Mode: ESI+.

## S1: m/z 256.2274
81.0701(3);95.0856(7) C7H11+;107.0856(4);109.1013(5) C8H13+;119.0856(5) C9H11+;121.1012(3)
125.0963(2);133.1013(9) C10H13+;147.1169(9);161.1327(5) C12H17+;163.1483(9) C12H19+;175.1483(16) C13H19+
177.1639(6) C13H21+;203.1796(58) C15H23+;221.1903(100) C15H25O+;256.2272(4) C15H30NO2+ precursor
Call: C15H30NO2+; most likely C15H26O2 as [M+NH4]+. No structure assigned. Observed at 4.7 min.

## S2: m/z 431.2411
127.0003(61) C3H4NaO4+;327.2298(50) C20H32NaO2+;345.2405(7) C20H34NaO3+;369.2408(11) C22H34NaO3+;387.2513(5) C22H36NaO4+;431.2408(100) C23H36NaO6+ precursor
Call: C23H36NaO6+; most likely C23H36O6 as [M+Na]+. No structure assigned. Class: Prenol lipids. Observed at 4.7 min.
Candidates for C23H36O6 [M+Na]+, with the chance of each: CC1CCC2(C)C(COC(=O)CC(=O)O)=CCCC2C1(C)CCC1COC(O)C1 0.10; CC(=CCOC(=O)CC(=O)O)CCC1C(C)=CCC2C(C)(C)C(O)C(O)CC12C (in silico) 0.03; other 0.87

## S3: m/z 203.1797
79.0545(2) C6H7+;81.0701(17) C6H9+;83.0858(2) C6H11+;91.0543(4) C7H7+;93.0700(8) C7H9+;95.0856(35) C7H11+
97.1012(1);105.0700(28) C8H9+;107.0856(19) C8H11+;109.1013(29) C8H13+;119.0856(34) C9H11+;121.1012(16) C9H13+
123.1169(10) C9H15+;133.1012(38) C10H13+;135.1168(2) C10H15+;147.1169(52) C11H15+;159.1177(1);160.1246(1)
161.1326(22) C12H17+;175.1482(18) C13H19+;203.1796(100) C15H23+ precursor
Call: Ion formula C15H23+; adduct and structure open. Observed at 4.7 min.

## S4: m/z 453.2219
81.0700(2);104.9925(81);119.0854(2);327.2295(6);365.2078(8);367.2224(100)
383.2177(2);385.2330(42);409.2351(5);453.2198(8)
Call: No confident match or formula. Observed at 4.7 min.

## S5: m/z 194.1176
107.0492(3) C7H7O+;110.1045(1);135.0441(56) C8H7O2+;138.1359(2);148.0839(3);176.0789(12)
194.1177(100) C11H16NO2+ precursor
Call: Ion formula C11H16NO2+; adduct and structure open. Observed at 4.7 min.

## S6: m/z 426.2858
81.0701(64) C6H9+;83.0856(12) C6H11+;93.0700(29) C7H9+;95.0856(74) C7H11+;105.0701(22) C8H9+;107.0856(49) C8H11+
109.1013(90) C8H13+;119.0856(47) C9H11+;121.1012(56) C9H13+;123.1169(95) C9H15+;133.1012(26) C10H13+;135.1168(42) C10H15+
137.1325(98) C10H17+;145.1013(20) C11H13+;147.1169(34) C11H15+;149.1326(31) C11H17+;151.1115(11) C10H15O+;159.1171(31) C12H15+
161.1326(27) C12H17+;163.1118(15) C11H15O+;163.1481(19) C12H19+;173.1322(16) C13H17+;175.1482(18) C13H19+;177.1279(10) C12H17O+
177.1638(35) C13H21+;189.1635(15) C14H21+;199.1481(9) C15H19+;201.1637(11) C15H21+;213.1646(12) C16H21+;215.1796(25) C16H23+
269.2264(31) C20H29+;287.2371(66) C20H31O+;305.2477(100) C20H33O2+;347.2574(13) C22H35O3+;373.2379(29) C23H33O4+;391.2482(62) C23H35O5+
Call: Ion formula C23H40NO6+; adduct and structure open. Class: Prenol lipids. Observed at 4.8 min.

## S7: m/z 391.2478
79.0547(10) C6H7+;81.0701(77) C6H9+;83.0856(12) C6H11+;93.0700(32) C7H9+;95.0856(92) C7H11+;105.0701(26) C8H9+
107.0855(62) C8H11+;109.1013(81) C8H13+;119.0856(39) C9H11+;121.1012(67) C9H13+;123.1170(90) C9H15+;133.1014(23) C10H13+
135.1167(45) C10H15+;137.1326(90) C10H17+;145.1013(22) C11H13+;147.1170(31) C11H15+;149.0235(100) C8H5O3+;149.1329(26) C11H17+
157.1016(11) C12H13+;159.1173(24) C12H15+;161.1327(20) C12H17+;163.1121(11) C11H15O+;163.1482(12) C12H19+;167.0340(13) C8H7O4+
171.0627(70);175.1483(14) C13H19+;177.1642(24) C13H21+;187.1485(15) C14H19+;201.1634(15) C15H21+;213.1645(15) C16H21+
215.1797(22) C16H23+;261.1832(63);269.2265(37) C20H29+;287.2369(24) C20H31O+;305.2477(45) C20H33O2+;391.2462(95) C23H35O5+ precursor
Call: Best ion formula, uncertain: C23H35O5+. Observed at 4.8 min.

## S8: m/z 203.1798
79.0544(2) C6H7+;81.0701(23) C6H9+;83.0857(3) C6H11+;91.0542(6) C7H7+;93.0700(11) C7H9+;95.0856(41) C7H11+
97.1014(1);105.0700(42) C8H9+;107.0856(19) C8H11+;109.1013(33) C8H13+;119.0856(49) C9H11+;121.1012(11) C9H13+
123.1169(10) C9H15+;133.1012(34) C10H13+;135.1168(3) C10H15+;145.1010(1);147.1169(56) C11H15+;160.1247(2)
161.1326(24) C12H17+;174.1408(1);175.1483(12) C13H19+;203.1796(100) C15H23+ precursor
Call: Ion formula C15H23+; adduct and structure open. Observed at 4.8 min.

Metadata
Species: Eutypa lata
Mass spectrometer: Q Exactive
Study design: Untargeted metabolomics of Eutypa lata fungal culture extracts, examining siderophore production with and without added iron. Design compares cultures grown with iron addition to those without.
Preparation in this study: Fungal culture extracts analysed by LC-MS on a Q Exactive.
Sample metadata: extract: culture extract
Project: Fungal siderophores with iron-addition
Repository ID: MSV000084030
